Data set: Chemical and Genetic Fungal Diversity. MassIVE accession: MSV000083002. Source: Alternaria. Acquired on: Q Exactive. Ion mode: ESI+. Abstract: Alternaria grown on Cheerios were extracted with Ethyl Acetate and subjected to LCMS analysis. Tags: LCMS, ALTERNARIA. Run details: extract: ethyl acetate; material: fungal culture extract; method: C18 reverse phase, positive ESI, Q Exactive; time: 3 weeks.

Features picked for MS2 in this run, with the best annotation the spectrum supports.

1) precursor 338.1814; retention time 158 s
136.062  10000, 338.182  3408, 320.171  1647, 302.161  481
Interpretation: Likely formula C15H23N5O4 ([M+H]+, ion C15H24N5O4+). Confidence 0.97.
Assigned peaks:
136.062 C5H6N5+
302.161 C15H20N5O2+ (loss of 2 H2O)
320.171 C15H22N5O3+ (loss of H2O)
338.182 C15H24N5O4+ precursor

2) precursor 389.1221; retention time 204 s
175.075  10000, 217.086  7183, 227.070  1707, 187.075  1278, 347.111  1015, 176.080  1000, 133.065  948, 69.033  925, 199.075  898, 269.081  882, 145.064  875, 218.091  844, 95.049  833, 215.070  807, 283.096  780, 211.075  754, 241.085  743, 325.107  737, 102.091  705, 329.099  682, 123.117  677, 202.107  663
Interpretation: Likely formula C20H20O8 ([M+H]+, ion C20H21O8+). Confidence 0.81.
Assigned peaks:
69.033 C4H5O+
95.049 C6H7O+
123.117 C9H15+
133.065 C9H9O+
145.064 C10H9O+
175.075 C11H11O2+
187.075 C12H11O2+
199.075 C13H11O2+ (loss of C7H10O6)
211.075 C14H11O2+ (loss of C6H10O6)
215.070 C13H11O3+ (loss of C7H10O5)
217.086 C13H13O3+ (loss of C7H8O5)
227.070 C14H11O3+ (loss of C6H10O5)
241.085 C15H13O3+ (loss of C5H8O5)
269.081 C16H13O4+ (loss of C4H8O4)
283.096 C17H15O4+ (loss of C3H6O4)
325.107 C19H17O5+ (loss of CH2O2 + H2O)
347.111 C18H19O7+ (loss of C2H2O)
Candidates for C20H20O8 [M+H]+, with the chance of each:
Epoxyquinol B, CC1OC2C3=C(C(=O)C4OC4C3O)C1C1C(C)OC=C3C(O)C4OC4C(=O)C321, p=0.14
none of these, p=0.86

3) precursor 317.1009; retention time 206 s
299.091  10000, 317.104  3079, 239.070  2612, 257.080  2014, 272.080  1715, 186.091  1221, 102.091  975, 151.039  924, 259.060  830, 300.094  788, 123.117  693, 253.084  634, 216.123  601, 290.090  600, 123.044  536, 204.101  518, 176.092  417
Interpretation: Likely formula C17H16O6 ([M+H]+, ion C17H17O6+). Confidence 0.93.
Assigned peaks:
123.044 C7H7O2+ (loss of C10H10O4)
151.039 C8H7O3+ (loss of C9H10O3)
239.070 C15H11O3+ (loss of C2H6O3)
253.084 C16H13O3+ (loss of CH2O2 + H2O)
257.080 C15H13O4+ (loss of C2H4O2)
259.060 C14H11O5+ (loss of C3H6O)
299.091 C17H15O5+ (loss of H2O)
317.104 C17H17O6+ precursor
Candidates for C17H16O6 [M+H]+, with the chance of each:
COc1cc(O)c2c(O)c3c(cc2c1)CC(CC(C)=O)OC3=O, p=0.13
CC1(O)CC(=O)c2c(Cc3cc(O)cc(O)c3)cc(O)cc2O1, p=0.03
none of these, p=0.84

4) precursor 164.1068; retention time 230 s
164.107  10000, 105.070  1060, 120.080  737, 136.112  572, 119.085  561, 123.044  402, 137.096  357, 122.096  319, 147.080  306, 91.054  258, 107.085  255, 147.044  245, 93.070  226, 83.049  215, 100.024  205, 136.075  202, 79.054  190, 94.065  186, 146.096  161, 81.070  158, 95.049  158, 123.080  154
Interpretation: Ion formula C10H14NO+; adduct and structure open. Confidence 0.99.
Assigned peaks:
79.054 C6H7+ (loss of C4H7NO)
81.070 C6H9+ (loss of C4H5NO)
83.049 C5H7O+ (loss of C5H7N)
91.054 C7H7+ (loss of C3H7NO)
93.070 C7H9+ (loss of C3H5NO)
94.065 C6H8N+ (loss of C4H6O)
95.049 C6H7O+ (loss of C4H7N)
105.070 C8H9+ (loss of C2H5NO)
107.085 C8H11+ (loss of C2H3NO)
119.085 C9H11+ (loss of CH3NO)
120.080 C8H10N+ (loss of C2H4O)
122.096 C8H12N+ (loss of C2H2O)
123.080 C8H11O+ (loss of C2H3N)
136.075 C8H10NO+ (loss of C2H4)
136.112 C9H14N+ (loss of CO)
137.096 C9H13O+ (loss of HCN)
146.096 C10H12N+ (loss of H2O)
147.080 C10H11O+ (loss of NH3)
164.107 C10H14NO+ precursor

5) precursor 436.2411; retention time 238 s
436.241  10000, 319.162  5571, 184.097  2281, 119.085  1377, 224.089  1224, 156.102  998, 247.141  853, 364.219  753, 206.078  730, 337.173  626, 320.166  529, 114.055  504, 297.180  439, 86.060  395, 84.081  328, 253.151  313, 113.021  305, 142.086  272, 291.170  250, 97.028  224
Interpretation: Likely formula C20H35N3O6 ([M+Na]+, ion C20H35N3NaO6+). Confidence 0.96.
Assigned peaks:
84.081 C5H10N+
86.060 C4H8NO+
97.028 C5H5O2+
113.021 C3H6NaO3+
114.055 C5H8NO2+
119.085 C9H11+
142.086 C7H12NO2+
156.102 C8H14NO2+
184.097 C9H14NO3+
206.078 C9H13NNaO3+
224.089 C9H15NNaO4+
247.141 C12H20N2NaO2+ (loss of C8H15NO4)
253.151 C11H22N2NaO3+ (loss of C9H13NO3)
297.180 C15H25N2O4+ (loss of C5H10NNaO2)
319.162 C15H24N2NaO4+ (loss of C5H11NO2)
337.173 C15H26N2NaO5+ (loss of C5H9NO)
364.219 C17H31N3NaO4+ (loss of C3H4O2)
436.241 C20H35N3NaO6+ precursor

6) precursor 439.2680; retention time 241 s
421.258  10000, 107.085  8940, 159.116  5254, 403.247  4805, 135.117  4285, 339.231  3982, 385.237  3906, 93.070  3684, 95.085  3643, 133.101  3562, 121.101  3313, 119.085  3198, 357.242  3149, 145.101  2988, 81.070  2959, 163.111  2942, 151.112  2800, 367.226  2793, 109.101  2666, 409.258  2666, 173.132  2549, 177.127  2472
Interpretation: Ion formula C24H39O7+; adduct and structure open. Confidence 0.98.
Assigned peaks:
81.070 C6H9+
93.070 C7H9+
95.085 C7H11+
107.085 C8H11+
109.101 C8H13+
119.085 C9H11+
133.101 C10H13+
135.117 C10H15+
145.101 C11H13+
151.112 C10H15O+
159.116 C12H15+
163.111 C11H15O+
173.132 C13H17+
177.127 C12H17O+
339.231 C23H31O2+ (loss of CH8O5)
357.242 C23H33O3+ (loss of CH6O4)
367.226 C24H31O3+ (loss of H8O4)
385.237 C24H33O4+ (loss of 3 H2O)
403.247 C24H35O5+ (loss of 2 H2O)
409.258 C23H37O6+ (loss of CH2O)
421.258 C24H37O6+ (loss of H2O)

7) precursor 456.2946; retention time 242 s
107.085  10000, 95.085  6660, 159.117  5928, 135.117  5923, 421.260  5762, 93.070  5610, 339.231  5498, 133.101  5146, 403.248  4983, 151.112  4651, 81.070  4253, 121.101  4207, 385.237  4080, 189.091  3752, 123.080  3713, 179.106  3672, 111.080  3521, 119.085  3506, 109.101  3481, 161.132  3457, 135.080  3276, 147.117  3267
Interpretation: Likely formula C24H38O7 ([M+NH4]+, ion C24H42NO7+). Confidence 0.91.
Assigned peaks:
81.070 C6H9+
93.070 C7H9+
95.085 C7H11+
107.085 C8H11+
109.101 C8H13+
111.080 C7H11O+
119.085 C9H11+
123.080 C8H11O+
133.101 C10H13+
135.080 C9H11O+
135.117 C10H15+
147.117 C11H15+
151.112 C10H15O+
159.117 C12H15+
161.132 C12H17+
179.106 C11H15O2+
189.091 C12H13O2+
339.231 C23H31O2+ (loss of CH11NO5)
385.237 C24H33O4+ (loss of H9NO3)
403.248 C24H35O5+ (loss of 2 H2O + NH3)

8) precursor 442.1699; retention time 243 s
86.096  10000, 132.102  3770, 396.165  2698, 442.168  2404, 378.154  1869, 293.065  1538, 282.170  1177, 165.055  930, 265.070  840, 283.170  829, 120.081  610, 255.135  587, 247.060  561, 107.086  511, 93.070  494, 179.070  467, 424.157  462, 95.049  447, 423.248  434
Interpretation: Likely formula C20H27NO10 ([M+H]+, ion C20H28NO10+). Confidence 0.91.
Assigned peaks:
86.096 C5H12N+
93.070 C7H9+
95.049 C6H7O+
107.086 C8H11+
120.081 C8H10N+
132.102 C6H14NO2+
165.055 C9H9O3+
179.070 C10H11O3+
247.060 C13H11O5+ (loss of C7H17NO5)
265.070 C13H13O6+ (loss of C7H15NO4)
282.170 C15H24NO4+ (loss of C5H4O6)
293.065 C14H13O7+ (loss of C6H15NO3)
378.154 C19H24NO7+ (loss of CH2O2 + H2O)
396.165 C19H26NO8+ (loss of CH2O2)
442.168 C20H28NO10+ precursor

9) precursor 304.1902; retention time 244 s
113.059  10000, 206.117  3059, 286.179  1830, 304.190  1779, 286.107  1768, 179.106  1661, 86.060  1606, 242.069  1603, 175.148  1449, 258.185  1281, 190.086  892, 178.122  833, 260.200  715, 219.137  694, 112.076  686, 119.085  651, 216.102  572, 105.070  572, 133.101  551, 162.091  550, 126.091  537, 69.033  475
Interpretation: Ion formula C18H26NO3+; adduct and structure open. Confidence 0.99.
Assigned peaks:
69.033 C4H5O+
86.060 C4H8NO+
105.070 C8H9+ (loss of C10H17NO3)
112.076 C6H10NO+ (loss of C12H16O2)
113.059 C6H9O2+ (loss of C12H17NO)
119.085 C9H11+ (loss of C9H15NO3)
126.091 C7H12NO+ (loss of C11H14O2)
133.101 C10H13+ (loss of C8H13NO3)
162.091 C10H12NO+ (loss of C8H14O2)
175.148 C13H19+ (loss of C5H7NO3)
178.122 C11H16NO+ (loss of C7H10O2)
179.106 C11H15O2+ (loss of C7H11NO)
190.086 C11H12NO2+ (loss of C7H14O)
206.117 C12H16NO2+ (loss of C6H10O)
216.102 C13H14NO2+ (loss of C5H12O)
219.137 C14H19O2+ (loss of C4H7NO)
258.185 C17H24NO+ (loss of CH2O2)
260.200 C17H26NO+ (loss of CO2)
286.179 C18H24NO2+ (loss of H2O)
304.190 C18H26NO3+ precursor

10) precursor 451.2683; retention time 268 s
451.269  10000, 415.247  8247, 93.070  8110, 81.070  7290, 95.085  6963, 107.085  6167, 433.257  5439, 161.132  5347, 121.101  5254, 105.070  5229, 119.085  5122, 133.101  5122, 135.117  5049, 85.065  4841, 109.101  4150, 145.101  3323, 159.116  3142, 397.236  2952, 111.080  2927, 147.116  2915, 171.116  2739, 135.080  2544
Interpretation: Likely formula C25H38O7 ([M+H]+, ion C25H39O7+). Confidence 0.75.
Assigned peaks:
81.070 C6H9+
85.065 C5H9O+
93.070 C7H9+
95.085 C7H11+
105.070 C8H9+
107.085 C8H11+
109.101 C8H13+
111.080 C7H11O+
119.085 C9H11+
133.101 C10H13+
135.080 C9H11O+
135.117 C10H15+
145.101 C11H13+
147.116 C11H15+
159.116 C12H15+
161.132 C12H17+
171.116 C13H15+
397.236 C25H33O4+ (loss of 3 H2O)
415.247 C25H35O5+ (loss of 2 H2O)
433.257 C25H37O6+ (loss of H2O)
451.269 C25H39O7+ precursor

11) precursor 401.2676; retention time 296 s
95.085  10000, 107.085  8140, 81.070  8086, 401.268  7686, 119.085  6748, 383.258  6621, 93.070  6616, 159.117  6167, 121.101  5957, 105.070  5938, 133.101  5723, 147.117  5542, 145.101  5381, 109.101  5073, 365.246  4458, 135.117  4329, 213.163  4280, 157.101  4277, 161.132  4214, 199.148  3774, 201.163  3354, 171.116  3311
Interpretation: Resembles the [M+H]+ spectrum of Bufalin (CC12CCC(O)CC1CCC1C2CCC2(C)C(c3ccc(=O)oc3)CCC12O, m/z 387.2530); the precursor differs by +CH2. Formula C25H36O4, [M+H]+. Probably one more CH2 (methylated form or homolog); the site is not known. Treat the relationship as a lead only.
Assigned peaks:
81.070 C6H9+
93.070 C7H9+
95.085 C7H11+
105.070 C8H9+
107.085 C8H11+
109.101 C8H13+
119.085 C9H11+
133.101 C10H13+
135.117 C10H15+
145.101 C11H13+
147.117 C11H15+
157.101 C12H13+
159.117 C12H15+
161.132 C12H17+
171.116 C13H15+
199.148 C15H19+
201.163 C15H21+
213.163 C16H21+ (loss of C9H16O4)
365.246 C25H33O2+ (loss of 2 H2O)
383.258 C25H35O3+ (loss of H2O)
401.268 C25H37O4+ precursor

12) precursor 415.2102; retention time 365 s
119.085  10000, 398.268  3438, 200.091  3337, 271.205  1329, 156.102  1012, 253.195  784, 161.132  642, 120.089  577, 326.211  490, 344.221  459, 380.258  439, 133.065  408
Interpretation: Ion formula C24H31O6+; adduct and structure open. Confidence 0.96.
Assigned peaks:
119.085 C9H11+
133.065 C9H9O+
161.132 C12H17+
253.195 C19H25+ (loss of C5H6O6)
271.205 C19H27O+ (loss of C5H4O5)

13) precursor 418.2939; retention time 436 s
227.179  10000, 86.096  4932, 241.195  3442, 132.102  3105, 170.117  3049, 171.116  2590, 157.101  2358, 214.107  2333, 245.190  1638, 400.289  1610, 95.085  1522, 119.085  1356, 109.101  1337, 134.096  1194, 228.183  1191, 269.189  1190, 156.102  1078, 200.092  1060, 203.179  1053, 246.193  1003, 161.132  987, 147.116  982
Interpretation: Ion formula C25H40NO4+; adduct and structure open. Confidence 0.97.
Assigned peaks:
86.096 C5H12N+
95.085 C7H11+
109.101 C8H13+
119.085 C9H11+
132.102 C6H14NO2+
134.096 C9H12N+
147.116 C11H15+
156.102 C8H14NO2+
157.101 C12H13+
161.132 C12H17+
170.117 C9H16NO2+
171.116 C13H15+
200.092 C9H14NO4+
203.179 C15H23+
214.107 C10H16NO4+
227.179 C17H23+ (loss of C8H17NO4)
241.195 C18H25+ (loss of C7H15NO4)
245.190 C17H25O+ (loss of C8H15NO3)
269.189 C19H25O+ (loss of C6H15NO3)

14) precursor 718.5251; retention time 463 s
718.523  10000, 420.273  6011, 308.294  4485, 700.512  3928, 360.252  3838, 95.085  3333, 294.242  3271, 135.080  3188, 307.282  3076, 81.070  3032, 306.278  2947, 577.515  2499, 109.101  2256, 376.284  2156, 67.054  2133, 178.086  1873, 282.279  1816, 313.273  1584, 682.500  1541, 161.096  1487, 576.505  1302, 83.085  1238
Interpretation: Best formula C42H71NO8 as [M+H]+; not identified further.
Assigned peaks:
67.054 C5H7+
81.070 C6H9+
83.085 C6H11+
95.085 C7H11+
109.101 C8H13+
135.080 C9H11O+
161.096 C11H13O+
178.086 C10H12NO2+
282.279 C18H36NO+
294.242 C18H32NO2+
306.278 C20H36NO+
308.294 C20H38NO+
313.273 C19H37O3+
360.252 C22H34NO3+
376.284 C23H38NO3+
420.273 C24H38NO5+
682.500 C42H68NO6+ (loss of 2 H2O)
700.512 C42H70NO7+ (loss of H2O)
718.523 C42H72NO8+ precursor

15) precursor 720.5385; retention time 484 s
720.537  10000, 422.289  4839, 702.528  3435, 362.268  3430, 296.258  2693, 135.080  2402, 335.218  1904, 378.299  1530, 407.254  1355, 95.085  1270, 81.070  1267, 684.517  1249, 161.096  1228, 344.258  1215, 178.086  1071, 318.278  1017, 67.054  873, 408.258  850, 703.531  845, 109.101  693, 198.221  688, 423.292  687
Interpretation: Ion formula probably C42H74NO8+. Confidence 0.58.
Assigned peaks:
67.054 C5H7+
81.070 C6H9+
95.085 C7H11+
109.101 C8H13+
135.080 C9H11O+
161.096 C11H13O+
178.086 C10H12NO2+
198.221 C13H28N+
296.258 C18H34NO2+
318.278 C21H36NO+
344.258 C22H34NO2+
362.268 C22H36NO3+
378.299 C23H40NO3+
408.258 C19H38NO8+
422.289 C24H40NO5+
684.517 C42H70NO6+ (loss of 2 H2O)
702.528 C42H72NO7+ (loss of H2O)
720.537 C42H74NO8+ precursor

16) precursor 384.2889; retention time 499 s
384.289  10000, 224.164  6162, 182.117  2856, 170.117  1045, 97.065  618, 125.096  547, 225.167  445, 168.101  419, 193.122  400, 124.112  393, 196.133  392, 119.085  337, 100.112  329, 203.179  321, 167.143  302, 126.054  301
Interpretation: Precursor ion composition C25H38NO2+; no structure assigned.
Assigned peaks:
97.065 C6H9O+
100.112 C6H14N+
119.085 C9H11+
124.112 C8H14N+
125.096 C8H13O+
126.054 C6H8NO2+
167.143 C11H19O+
168.101 C9H14NO2+
170.117 C9H16NO2+
182.117 C10H16NO2+
193.122 C12H17O2+ (loss of C13H21N)
196.133 C11H18NO2+ (loss of C14H20)
203.179 C15H23+ (loss of C10H15NO2)
224.164 C13H22NO2+ (loss of C12H16)
384.289 C25H38NO2+ precursor

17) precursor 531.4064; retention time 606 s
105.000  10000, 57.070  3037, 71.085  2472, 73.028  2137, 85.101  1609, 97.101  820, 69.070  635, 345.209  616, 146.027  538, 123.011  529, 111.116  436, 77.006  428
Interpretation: Ion formula C30H59O5S+; adduct and structure open. Confidence 1.00.
Assigned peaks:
57.070 C4H9+
69.070 C5H9+
71.085 C5H11+
73.028 C3H5O2+
77.006 C2H5OS+
85.101 C6H13+
97.101 C7H13+
105.000 C3H5O2S+
111.116 C8H15+
123.011 C3H7O3S+
345.209 C18H33O4S+ (loss of C12H26O)
